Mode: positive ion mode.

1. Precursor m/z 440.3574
data = {440.358: (100, "C22H50NO7+ precursor"), 423.332: (55, "C22H47O7+ loss of NH3"), 273.147: 38, 283.176: (26, "C12H27O7+"), 100.113: 16, 133.066: (15, "C9H9O+"), 133.086: (10, "C6H13O3+"), 289.146: 9, 423.223: 8, 229.219: 5, 89.060: (4, "C4H9O2+"), 177.110: 4, 405.323: (4, "C22H45O6+ loss of H2O + NH3"), 139.074: 4, 123.080: (4, "C8H11O+"), 380.152: 3, 423.203: 3, 180.979: 3, 380.116: 3, 195.120: 2, 102.131: 2, 119.086: 2, 121.066: 2, 321.216: 2, 83.089: 1, 151.074: 1, 120.096: 1, 185.190: 1}
The ion is C22H50NO7+. Likely class: Organooxygen compounds. (p = 0.99). tR 1.1 min.

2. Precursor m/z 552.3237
data = {552.326: (100, "C24H42N9O6+ precursor"), 331.145: 14, 88.113: (13, "C5H14N+"), 235.150: 13, 455.134: 12, 184.079: 9, 535.297: (8, "C24H39N8O6+ loss of NH3"), 220.122: (8, "C12H16N2O2+•"), 223.148: (5, "C17H19+"), 506.372: 4, 465.233: (4, "C20H31N7O6+•"), 535.440: 3, 511.193: 3, 100.114: 2, 313.137: (2, "C10H17N8O4+"), 237.169: (2, "C11H25O5+"), 133.109: (2, "C4H13N4O+"), 517.434: 2, 225.073: (2, "C7H9N6O3+"), 119.086: (2, "C9H11+"), 237.155: 1, 93.071: (1, "C7H9+")}
Formula only (level 4): ion C24H42N9O6+; adduct uncertain. tR 2.4 min.

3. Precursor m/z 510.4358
data = {510.439: (100, "C27H60NO7+ precursor"), 493.409: (66, "C27H57O7+ loss of NH3"), 184.073: 17, 133.089: 7, 283.172: 6, 299.296: 6, 89.061: 6, 177.112: 5, 100.114: 3, 449.389: 2, 88.112: 2, 195.122: 2, 71.091: 2, 104.109: 2, 124.999: 2, 86.101: 2, 343.328: 2, 57.076: 2, 475.401: 2, 239.148: 1, 405.381: 1, 358.254: 1, 221.131: 1, 405.354: 1, 59.068: 1, 88.078: 1, 327.280: 1, 133.064: 1}
Ion C27H60NO7+, likely [M+NH4]+ of C27H56O7; structure open. (p = 0.97). tR 3.0 min.
Ranked candidates for C27H56O7 [M+NH4]+: CCCCCCCCCCCCCCCOCCOCCOCCOCCOCCOCCO, p=0.51; none of these, p=0.49

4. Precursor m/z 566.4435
data = {369.352: (100, "C27H45+"), 479.374: (47, "C29H51O5+ loss of C4H9NO"), 88.113: 34, 419.354: (11, "C27H47O3+"), 461.364: (8, "C29H49O4+"), 293.207: 4, 307.225: 3, 161.132: 3, 391.327: 3, 88.076: 3, 135.118: 3, 321.247: 2, 147.117: 2, 175.149: 2, 229.198: 2, 165.090: 2, 335.260: 2, 265.183: 2, 259.239: 2, 279.200: 2, 153.056: 1, 368.171: 1, 215.176: 1, 257.229: 1, 349.237: 1, 548.379: 1, 233.231: 1, 179.185: 1}
The ion is C33H60NO6+. (p = 0.91). tR 4.1 min.

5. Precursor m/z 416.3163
data = {416.317: (100, "C26H42NO3+ precursor"), 88.112: 69, 343.228: (53, "C22H31O3+ loss of C4H11N"), 135.079: 52, 287.168: 38, 399.251: 30, 191.141: 20, 399.348: 17, 100.113: 17, 193.124: (16, "C12H17O2+"), 88.077: 15, 247.206: (14, "C17H27O+"), 399.328: 13, 255.199: (11, "C18H25N+•"), 399.199: 8, 107.050: (8, "C7H7O+"), 129.059: 7, 199.074: 7, 356.113: 7, 354.030: 7, 119.087: (6, "C9H11+"), 317.186: 6, 357.203: 5, 334.313: (5, "C22H40NO+ loss of C4H2O2"), 133.070: 5, 120.093: 5, 299.157: 4, 249.189: 4}
The ion is C26H42NO3+. (p = 0.93). tR 4.3 min.

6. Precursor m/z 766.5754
data = {625.509: 100, 758.568: 100, 184.073: (40, "C5H15NO4P+"), 581.540: 26, 624.504: 14, 623.503: 8, 580.535: 4, 579.535: 3, 759.572: 1}
The ion is C44H81NO7P+. (p = 0.91). tR 6.2 min.

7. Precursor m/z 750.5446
data = {750.541: (100, "C43H77NO7P+ precursor"), 359.258: (27, "C23H35O3+"), 392.293: 18, 387.290: (17, "C25H39O3+"), 609.523: 16, 364.261: (7, "C18H39NO4P+"), 361.273: (5, "C23H37O3+"), 390.276: (3, "C20H41NO4P+"), 732.531: (2, "C43H75NO6P+ loss of H2O"), 482.267: (2, "C25H41NO6P+"), 307.300: (1, "C21H39O+"), 294.316: (1, "C20H40N+"), 510.296: 1, 131.086: 1, 466.329: 1, 201.164: 1, 279.269: 1, 266.284: 1}
[M+H]+ of PE O-38:6, C43H76NO7P. (p = 0.98). tR 6.9 min.

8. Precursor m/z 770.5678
data = {184.074: (100, "C5H15NO4P+"), 629.550: (47, "C41H73O4+"), 502.329: (5, "C26H49NO6P+"), 768.147: 3, 508.377: 2, 125.000: 2}
The ion is C43H81NO8P+. (p = 1.00). tR 7.2 min.

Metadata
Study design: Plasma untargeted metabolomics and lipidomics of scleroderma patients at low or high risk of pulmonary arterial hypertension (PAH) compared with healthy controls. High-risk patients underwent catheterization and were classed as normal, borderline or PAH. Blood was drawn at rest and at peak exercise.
Run type: pooled QC
Method: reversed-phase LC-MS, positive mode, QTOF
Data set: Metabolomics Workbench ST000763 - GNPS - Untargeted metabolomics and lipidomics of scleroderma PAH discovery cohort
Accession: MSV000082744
